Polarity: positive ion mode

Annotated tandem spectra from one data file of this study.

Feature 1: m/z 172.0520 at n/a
strong (>30%): 155.050 [C8H10ClN+•]
medium (5-30%): 172.052 [C8H11ClNO+ precursor]
weak (<5%): 112.966 137.083
Annotation: Likely formula C8H10ClNO ([M+H]+, ion C8H11ClNO+).
Candidates for C8H10ClNO [M+H]+, with the chance of each: 4-chloro-2,3,5-trimethyl-1-oxidopyridin-1-ium, Cc1c[n+]([O-])c(C)c(C)c1Cl (0.22); 4-chloro-2,3,6-trimethyl-1-oxidopyridin-1-ium, Cc1c(Cl)cc(C)[n+]([O-])c1C (0.03); not listed (0.75)

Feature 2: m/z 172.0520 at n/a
strong (>30%): 155.050 [C8H10ClN+•]
medium (5-30%): 172.052 [C8H11ClNO+ precursor]
weak (<5%): 137.083
Annotation: Likely formula C8H10ClNO ([M+H]+, ion C8H11ClNO+).

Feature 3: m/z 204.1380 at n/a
strong (>30%): 204.139 [C13H18NO+ precursor]
medium (5-30%): 86.060 [C4H8NO+] 91.054 [C7H7+] 119.086 [C9H11+ loss of C4H7NO]
weak (<5%): 68.049
Annotation: The ion is C13H18NO+.
Candidates for C13H19NO2 [M+H-H2O]+, with the chance of each: 4-(1-phenylpropan-2-ylamino)butanoic acid, CC(Cc1ccccc1)NCCCC(=O)O (in silico) (0.11); not listed (0.89)

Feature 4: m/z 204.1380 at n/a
strong (>30%): 86.060 [C4H8NO+] 91.054 [C7H7+] 204.139 [C13H18NO+ precursor]
medium (5-30%): 119.086 [C9H11+ loss of C4H7NO]
weak (<5%): 68.049 [C4H6N+] 70.065
Annotation: The ion is C13H18NO+.
Candidates for C13H19NO2 [M+H-H2O]+, with the chance of each: 4-(1-phenylpropan-2-ylamino)butanoic acid, CC(Cc1ccccc1)NCCCC(=O)O (in silico) (0.11); not listed (0.89)

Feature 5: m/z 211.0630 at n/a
strong (>30%): 211.063 [C10H12ClN2O+ precursor]
medium (5-30%): 72.044 [C3H6NO+] 140.026 [C7H7ClN+ loss of C3H5NO] 183.068 [C9H12ClN2+ loss of CO]
weak (<5%): 105.070 123.080 [C8H11O+ loss of C2HClN2] 154.042 [C8H9ClN+ loss of C2H3NO] 182.037 [C9H9ClNO+ loss of CH3N]
Annotation: Likely formula C10H11ClN2O ([M+H]+, ion C10H12ClN2O+).
Candidates for C10H11ClN2O [M+H]+, with the chance of each: 1-(2-chlorophenyl)piperazin-2-one, O=C1CNCCN1c1ccccc1Cl (0.12); 1-(3-chlorophenyl)piperazin-2-one, O=C1CNCCN1c1cccc(Cl)c1 (0.04); not listed (0.84)

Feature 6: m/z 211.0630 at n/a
strong (>30%): 140.026 [C7H7ClN+ loss of C3H5NO] 183.068 [C9H12ClN2+ loss of CO] 211.063 [C10H12ClN2O+ precursor]
medium (5-30%): 72.044 [C3H6NO+] 154.042 [C8H9ClN+ loss of C2H3NO] 182.037 [C9H9ClNO+ loss of CH3N]
weak (<5%): 95.086 [C7H11+] 107.086 [C8H11+] 123.080 [C8H11O+ loss of C2HClN2]
Annotation: Likely formula C10H11ClN2O ([M+H]+, ion C10H12ClN2O+).
Candidates for C10H11ClN2O [M+H]+, with the chance of each: 1-(2-chlorophenyl)piperazin-2-one, O=C1CNCCN1c1ccccc1Cl (0.12); 1-(3-chlorophenyl)piperazin-2-one, O=C1CNCCN1c1cccc(Cl)c1 (0.04); not listed (0.84)

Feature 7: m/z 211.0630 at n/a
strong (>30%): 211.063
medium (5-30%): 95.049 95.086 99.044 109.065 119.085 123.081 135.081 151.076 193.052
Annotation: No confident match or formula.

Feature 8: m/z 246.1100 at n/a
strong (>30%): 159.042 [C8H6F3+ loss of C4H9NO] 184.093
medium (5-30%): 60.044 [C2H6NO+] 127.035 [C7H5F2+] 167.067 [C10H9F2+ loss of C2H6FNO]
weak (<5%): 137.040 141.051 147.061 164.087
Annotation: Likely formula C12H14F3NO ([M+H]+, ion C12H15F3NO+).

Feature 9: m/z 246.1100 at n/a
strong (>30%): 159.042 [C8H6F3+ loss of C4H9NO]
medium (5-30%): 60.044 [C2H6NO+] 109.045 [C7H6F+] 127.035 [C7H5F2+] 167.067 [C10H9F2+ loss of C2H6FNO] 184.093 [C10H12F2N+ loss of C2H3FO]
weak (<5%): 141.051 147.061
Annotation: Likely formula C12H14F3NO ([M+H]+, ion C12H15F3NO+).

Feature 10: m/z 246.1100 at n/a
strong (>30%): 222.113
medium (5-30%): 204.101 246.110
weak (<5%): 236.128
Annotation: No annotation.

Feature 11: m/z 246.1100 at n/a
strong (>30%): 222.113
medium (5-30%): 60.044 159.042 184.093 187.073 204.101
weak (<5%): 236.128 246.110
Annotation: Unassigned.

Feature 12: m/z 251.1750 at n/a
strong (>30%): 59.049 [C3H7O+] 86.096 [C5H12N+] 233.166 [C14H21N2O+ loss of H2O]
medium (5-30%): 84.081 [C5H10N+] 87.044 [C4H7O2+] 117.091 [C6H13O2+] 150.055 [C8H8NO2+] 151.059 191.180 251.175 [C14H23N2O2+ precursor]
Annotation: Best ion formula, uncertain: C14H23N2O2+.

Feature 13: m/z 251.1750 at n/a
strong (>30%): 59.049 [C3H7O+] 86.096 [C5H12N+]
medium (5-30%): 84.081 [C5H10N+] 95.086 [C7H11+] 150.055 [C8H8NO2+] 191.180
weak (<5%): 81.070 109.101 121.101 [C9H13+] 233.165 [C14H21N2O+ loss of H2O]
Annotation: Likely formula C14H22N2O2 ([M+H]+, ion C14H23N2O2+).

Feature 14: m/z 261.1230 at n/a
strong (>30%): 175.087 [C10H11N2O+ loss of C4H6O2] 201.102 [C12H13N2O+ loss of C2H4O2]
medium (5-30%): 69.034 [C4H5O+] 149.024 [C8H5O3+] 160.063 174.079 [C10H10N2O+•] 186.079 [C11H10N2O+•]
weak (<5%): 69.070 87.044 [C4H7O2+] 95.086 [C7H11+]
Annotation: The ion is C14H17N2O3+.

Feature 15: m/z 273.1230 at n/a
strong (>30%): 273.123 [C15H17N2O3+ precursor]
medium (5-30%): 99.044 [C5H7O2+] 175.087 [C10H11N2O+ loss of C5H6O2] 227.118 [C14H15N2O+ loss of CH2O2] 237.102 [C15H13N2O+ loss of 2 H2O]
weak (<5%): 71.049 [C4H7O+] 174.079 [C10H10N2O+•] 199.086 [C12H11N2O+ loss of C3H6O2] 212.094 255.112 [C15H15N2O2+ loss of H2O]
Annotation: Likely formula C15H16N2O3 ([M+H]+, ion C15H17N2O3+). Likely class: Quinolines and derivatives.
Candidates for C15H16N2O3 [M+H]+, with the chance of each: 4-(6-methoxyquinolin-8-yl)iminopentanoic acid, COc1cc(N=C(C)CCC(=O)O)c2ncccc2c1 (0.17); COc1cc(NCC=C(C)C(=O)O)c2ncccc2c1 (in silico) (0.04); not listed (0.79)

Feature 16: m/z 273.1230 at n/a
strong (>30%): 71.049 [C4H7O+] 99.044 [C5H7O2+] 175.087 [C10H11N2O+ loss of C5H6O2] 211.087 [C13H11N2O+ loss of C2H6O2] 227.118 [C14H15N2O+ loss of CH2O2] 237.102 [C15H13N2O+ loss of 2 H2O] 273.123 [C15H17N2O3+ precursor]
medium (5-30%): 174.079 [C10H10N2O+•] 199.087 [C12H11N2O+ loss of C3H6O2] 212.094 [C13H12N2O+•]
Annotation: Likely formula C15H16N2O3 ([M+H]+, ion C15H17N2O3+). Likely class: Quinolines and derivatives.
Candidates for C15H16N2O3 [M+H]+, with the chance of each: 4-(6-methoxyquinolin-8-yl)iminopentanoic acid, COc1cc(N=C(C)CCC(=O)O)c2ncccc2c1 (0.17); COc1cc(NCC=C(C)C(=O)O)c2ncccc2c1 (in silico) (0.04); not listed (0.79)

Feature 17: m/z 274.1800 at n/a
strong (>30%): 58.065 [C3H8N+]
medium (5-30%): 211.112 [C15H15O+ loss of C2H9NO] 229.122 [C15H17O2+ loss of C2H7N]
weak (<5%): 121.064 171.080
Annotation: The ion is C17H24NO2+.

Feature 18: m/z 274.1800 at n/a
strong (>30%): 58.065 [C3H8N+]
medium (5-30%): 121.065 [C8H9O+] 171.080 [C12H11O+] 179.085 [C14H11+ loss of C3H13NO2] 211.111 [C15H15O+ loss of C2H9NO]
Annotation: The ion is C17H24NO2+. Likely class: Phenol ethers.

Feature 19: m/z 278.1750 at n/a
strong (>30%): 217.123 [C14H17O2+ loss of C2H7NO] 235.133 [C14H19O3+ loss of C2H5N] 260.165 [C16H22NO2+ loss of H2O]
medium (5-30%): 121.065 [C8H9O+] 149.023 [C8H5O3+]
Annotation: Likely formula C16H23NO3 ([M+H]+, ion C16H24NO3+).

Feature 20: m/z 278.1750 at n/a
strong (>30%): 121.065 [C8H9O+] 236.173
medium (5-30%): 57.070 [C4H9+] 58.065 [C3H8N+] 149.023 [C8H5O3+] 171.081 180.110 211.111 [C15H15O+ loss of CH9NO2] 217.123 [C14H17O2+ loss of C2H7NO]
Annotation: The ion is C16H24NO3+.
